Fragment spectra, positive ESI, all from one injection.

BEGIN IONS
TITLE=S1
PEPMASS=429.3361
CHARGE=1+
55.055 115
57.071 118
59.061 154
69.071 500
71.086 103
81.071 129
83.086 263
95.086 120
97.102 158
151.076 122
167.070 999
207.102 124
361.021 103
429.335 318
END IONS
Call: Ion formula C28H45O3+; adduct and structure open. Retention time: 4.5 min.
Peaks:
- 55.055 C4H7+
- 57.071 C4H9+
- 69.071 C5H9+
- 71.086 C5H11+
- 81.071 C6H9+
- 83.086 C6H11+
- 95.086 C7H11+
- 97.102 C7H13+
- 151.076 C9H11O2+
- 167.070 C9H11O3+
- 207.102 C12H15O3+
- 429.335 precursor

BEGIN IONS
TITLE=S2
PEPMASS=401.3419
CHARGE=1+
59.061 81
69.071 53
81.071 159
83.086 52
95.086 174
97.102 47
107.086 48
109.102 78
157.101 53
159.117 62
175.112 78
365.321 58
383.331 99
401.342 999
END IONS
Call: Ion formula C27H45O2+; adduct and structure open. Class: Steroids and steroid derivatives. Retention time: 3.6 min.
Peaks:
- 69.071 C5H9+
- 81.071 C6H9+
- 83.086 C6H11+
- 95.086 C7H11+
- 97.102 C7H13+
- 107.086 C8H11+
- 109.102 C8H13+
- 157.101 C12H13+
- 159.117 C12H15+
- 175.112 C12H15O+
- 365.321 C27H41+ loss of 2 H2O
- 383.331 C27H43O+ loss of H2O
- 401.342 precursor

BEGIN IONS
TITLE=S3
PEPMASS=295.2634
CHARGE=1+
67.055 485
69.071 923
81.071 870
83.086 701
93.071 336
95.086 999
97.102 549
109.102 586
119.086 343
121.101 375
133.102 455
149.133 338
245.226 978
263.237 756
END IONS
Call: Ion formula C19H35O2+; adduct and structure open. Class: Fatty Acyls. Retention time: 3.3 min.
Peaks:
- 67.055 C5H7+
- 69.071 C5H9+
- 81.071 C6H9+
- 83.086 C6H11+
- 93.071 C7H9+
- 95.086 C7H11+
- 97.102 C7H13+
- 109.102 C8H13+
- 119.086 C9H11+
- 121.101 C9H13+
- 133.102 C10H13+
- 149.133 C11H17+
- 245.226 C18H29+ loss of CH6O2
- 263.237 C18H31O+ loss of CH4O

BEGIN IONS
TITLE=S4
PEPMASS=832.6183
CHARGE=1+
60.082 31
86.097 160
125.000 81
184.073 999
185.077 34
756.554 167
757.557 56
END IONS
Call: Formula only (level 4): ion C49H87NO7P+; adduct uncertain. Retention time: 4.1 min.
Peaks:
- 86.097 C5H12N+
- 125.000 C2H6O4P+

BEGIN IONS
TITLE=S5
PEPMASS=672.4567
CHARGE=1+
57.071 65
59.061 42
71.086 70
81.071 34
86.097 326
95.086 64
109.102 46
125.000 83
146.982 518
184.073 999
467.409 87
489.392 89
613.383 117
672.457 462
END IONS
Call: Ion formula C34H68NNaO8P+; adduct and structure open. Class: Glycerophospholipids. Retention time: 4.4 min.
Peaks:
- 57.071 C4H9+
- 71.086 C5H11+
- 86.097 C5H12N+
- 95.086 C7H11+
- 109.102 C8H13+
- 146.982 C2H5NaO4P+
- 489.392 C29H54NaO4+
- 613.383 C31H59NaO8P+ loss of C3H9N
- 672.457 precursor

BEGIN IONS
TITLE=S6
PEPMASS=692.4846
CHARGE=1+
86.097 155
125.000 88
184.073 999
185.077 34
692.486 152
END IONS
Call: Ion formula C36H71NO9P+; adduct and structure open. Class: Glycerophospholipids. Retention time: 3.5 min.
Peaks:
- 86.097 C5H12N+
- 125.000 C2H6O4P+
- 692.486 precursor

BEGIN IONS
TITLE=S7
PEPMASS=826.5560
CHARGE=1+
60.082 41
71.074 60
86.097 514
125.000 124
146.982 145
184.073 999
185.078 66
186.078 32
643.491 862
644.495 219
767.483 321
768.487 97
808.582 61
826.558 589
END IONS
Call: C43H82NNaO10P+ fits the precursor and fragments; [M+Na]+ of C43H82NO10P. Structure not assigned. Retention time: 4.1 min.
Peaks:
- 60.082 C3H10N+
- 86.097 C5H12N+
- 146.982 C2H5NaO4P+
- 767.483 C40H73NaO10P+ loss of C3H9N
- 826.558 precursor

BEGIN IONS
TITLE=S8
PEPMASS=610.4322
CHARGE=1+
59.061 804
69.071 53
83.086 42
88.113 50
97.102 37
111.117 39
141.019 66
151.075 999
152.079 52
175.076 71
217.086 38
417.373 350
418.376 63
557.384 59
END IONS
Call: C34H60NO8+; most likely C34H56O8 as [M+NH4]+. No structure assigned. Retention time: 3.7 min.
Chance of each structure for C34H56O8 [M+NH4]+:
- 0.11 Cc1c(OC2OC(C(=O)O)C(O)C(O)C2O)cc2c(c1C)OC(C)(CCCC(C)CCCC(C)CCCC(C)C)CC2 (in silico)
- 0.89 other
Peaks:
- 69.071 C5H9+
- 83.086 C6H11+
- 141.019 C6H5O4+
- 151.075 C9H11O2+
- 175.076 C11H11O2+
- 417.373 C28H49O2+
- 557.384 C34H53O6+ loss of 2 H2O + NH3

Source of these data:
Species: Homo sapiens
Study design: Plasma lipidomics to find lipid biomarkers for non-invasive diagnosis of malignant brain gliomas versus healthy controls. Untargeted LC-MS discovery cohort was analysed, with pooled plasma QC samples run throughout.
Material: plasma
Extract: chloroform/methanol (2:1)
Dataset: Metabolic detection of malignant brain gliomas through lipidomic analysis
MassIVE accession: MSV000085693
